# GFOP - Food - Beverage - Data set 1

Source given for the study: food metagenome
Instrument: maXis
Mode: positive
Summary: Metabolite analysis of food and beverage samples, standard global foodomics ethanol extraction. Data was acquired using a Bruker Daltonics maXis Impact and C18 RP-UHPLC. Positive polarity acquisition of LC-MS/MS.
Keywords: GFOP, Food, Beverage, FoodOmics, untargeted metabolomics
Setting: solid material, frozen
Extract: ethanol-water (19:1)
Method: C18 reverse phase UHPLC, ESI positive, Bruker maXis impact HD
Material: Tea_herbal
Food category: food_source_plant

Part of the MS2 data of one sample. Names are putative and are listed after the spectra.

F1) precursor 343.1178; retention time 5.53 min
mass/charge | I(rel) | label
284.0689 | 0.04 | 
285.0752 | 0.08 | 
313.0708 | 1.00 | C17H13O6+ (C2H6 lost)
314.0739 | 0.18 | 
328.0939 | 0.10 | 
343.1176 | 0.37 | C19H19O6+ precursor
F2) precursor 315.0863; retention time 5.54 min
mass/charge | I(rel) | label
168.0053 | 0.09 | C7H4O5+•
183.0288 | 0.06 | C8H7O5+ (C9H8O lost)
272.0686 | 0.10 | C15H12O5+•
300.0626 | 0.62 | C16H12O6+•
301.0667 | 0.11 | 
315.0864 | 1.00 | C17H15O6+ precursor
F3) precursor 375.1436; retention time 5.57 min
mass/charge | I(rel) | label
168.0409 | 0.08 | 
191.0699 | 0.05 | C11H11O3+ (C9H12O4 lost)
196.0365 | 0.18 | C9H8O5+•
211.0602 | 1.00 | C10H11O5+ (C10H12O2 lost)
212.0633 | 0.08 | 
213.0396 | 0.05 | C9H9O6+ (C11H14O lost)
227.0553 | 0.08 | C10H11O6+ (C10H12O lost)
312.0999 | 0.04 | 
342.0732 | 0.16 | 
343.0801 | 0.12 | 
345.0616 | 0.19 | 
360.0827 | 0.08 | 
373.1270 | 0.08 | 
F4) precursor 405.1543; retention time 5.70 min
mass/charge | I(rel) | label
183.0303 | 0.06 | 
191.0700 | 0.05 | C11H11O3+
208.0367 | 0.05 | 
211.0241 | 0.26 | C9H7O6+ (C12H18O2 lost)
226.0468 | 0.34 | C10H10O6+•
227.0515 | 0.04 | 
241.0705 | 1.00 | C11H13O6+ (C10H12O2 lost)
242.0737 | 0.12 | 
355.0832 | 0.04 | 
373.0914 | 0.18 | 
374.0954 | 0.04 | 
387.1078 | 0.06 | 
403.1390 | 0.11 | 
F5) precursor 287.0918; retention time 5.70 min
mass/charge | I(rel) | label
119.0496 | 0.15 | C8H7O+ (C8H8O4 lost)
147.0440 | 0.47 | C9H7O2+ (C7H8O3 lost)
167.0344 | 1.00 | C8H7O4+ (C8H8O lost)
168.0384 | 0.07 | 
287.0908 | 0.17 | C16H15O5+ precursor
F6) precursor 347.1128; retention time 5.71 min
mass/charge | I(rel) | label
152.0100 | 0.09 | 
161.0584 | 0.08 | 
165.0924 | 0.08 | 
182.9927 | 0.06 | 
198.0168 | 0.44 | C8H6O6+•
199.0221 | 0.05 | 
213.0396 | 1.00 | C9H9O6+ (C9H10O lost)
214.0435 | 0.10 | 
216.0265 | 0.13 | C8H8O7+•
297.0393 | 0.09 | 
315.0502 | 0.35 | 
330.0756 | 0.06 | 
345.0981 | 0.17 | 
347.1151 | 0.06 | C18H19O7+ precursor
F7) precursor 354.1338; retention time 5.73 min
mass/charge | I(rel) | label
136.0525 | 0.08 | 
149.0213 | 0.06 | 
164.0462 | 0.37 | C9H8O3+•
165.0551 | 0.04 | C9H9O3+ (C11H11NO2 lost)
174.0573 | 0.05 | 
175.0612 | 0.03 | C7H11O5+ (C13H9N lost)
176.0703 | 0.86 | C10H10NO2+ (C10H10O3 lost)
177.0755 | 0.09 | 
310.1023 | 0.05 | 
324.0855 | 0.07 | 
338.1029 | 0.07 | C19H16NO5+ (CH4 lost)
339.1096 | 0.24 | C19H17NO5+•
340.1093 | 0.04 | 
354.1332 | 1.00 | C20H20NO5+ precursor
F8) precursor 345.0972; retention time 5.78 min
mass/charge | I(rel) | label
213.0396 | 0.08 | C9H9O6+ (C9H8O lost)
240.0778 | 0.19 | C15H12O3+•
282.0881 | 0.17 | 
299.0914 | 0.11 | C17H15O5+ (CH2O2 lost)
312.0630 | 0.81 | C17H12O6+•
313.0695 | 0.52 | 
314.0732 | 0.10 | 
315.0500 | 1.00 | C16H11O7+ (C2H6 lost)
316.0532 | 0.17 | 
327.0864 | 0.08 | C18H15O6+ (H2O lost)
328.0931 | 0.08 | 
330.0735 | 0.25 | C17H14O7+•
343.1178 | 0.25 | 
345.0970 | 1.00 | C18H17O7+ precursor

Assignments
F1 (343.1178): Formula C19H18O6, ion [M+H]+. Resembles 6-Demethoxytangeretin (COc1ccc(-c2cc(=O)c3c(OC)cc(OC)c(OC)c3o2)cc1) but not peak for peak; possibly an isomer. (Flavonoids)
F2 (315.0863): The ion is C17H15O6+. Likely class: Flavonoids.
F3 (375.1436): Likely formula C20H22O7 ([M+H]+, ion C20H23O7+).
Chance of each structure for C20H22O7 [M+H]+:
  COc1ccc(C=CC(=O)c2c(O)cc(OC)c(OC)c2OC)cc1OC: 0.07
  COc1ccc(C=CC(=O)c2c(OC)cc(OC)c(OC)c2O)cc1OC: 0.04
  something else: 0.89
F4 (405.1543): Likely formula C21H24O8 ([M+H]+, ion C21H25O8+).
Chance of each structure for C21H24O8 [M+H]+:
  Citromitin, COc1ccc(C2CC(=O)c3c(OC)c(OC)c(OC)c(OC)c3O2)cc1OC: 0.24
  COc1c(C)cc(C2CC(=O)c3c(OC)c(OC)c(OC)c(OC)c3O2)cc1O: 0.05
  COc1ccc(C=CC(=O)c2c(O)c(OC)c(OC)c(OC)c2OC)cc1OC: 0.05
  something else: 0.66
F5 (287.0918): [M+H]+ of Sakuranetin (C16H14O5); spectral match. COc1cc(O)c2c(c1)OC(c1ccc(O)cc1)CC2=O
F6 (347.1128): Likely formula C18H18O7 ([M+H]+, ion C18H19O7+).
F7 (354.1338): The ion is C20H20NO5+. Likely class: Protoberberine alkaloids and derivatives.
F8 (345.0972): Nevadensin, COc1ccc(-c2cc(=O)c3c(O)c(OC)c(O)c(OC)c3o2)cc1 or a close isomer (C18H16O7, [M+H]+). Likely class: Flavonoids.
Chance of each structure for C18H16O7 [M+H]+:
  Nevadensin, COc1ccc(-c2cc(=O)c3c(O)c(OC)c(O)c(OC)c3o2)cc1: 0.45
  Pedunculin, COc1ccc(-c2cc(=O)c3c(O)c(OC)c(OC)c(O)c3o2)cc1: 0.05
  5,6-Dihydroxy-7,8,4'-trimethoxyflavone, COc1ccc(-c2cc(=O)c3c(O)c(O)c(OC)c(OC)c3o2)cc1: 0.03
  something else: 0.47
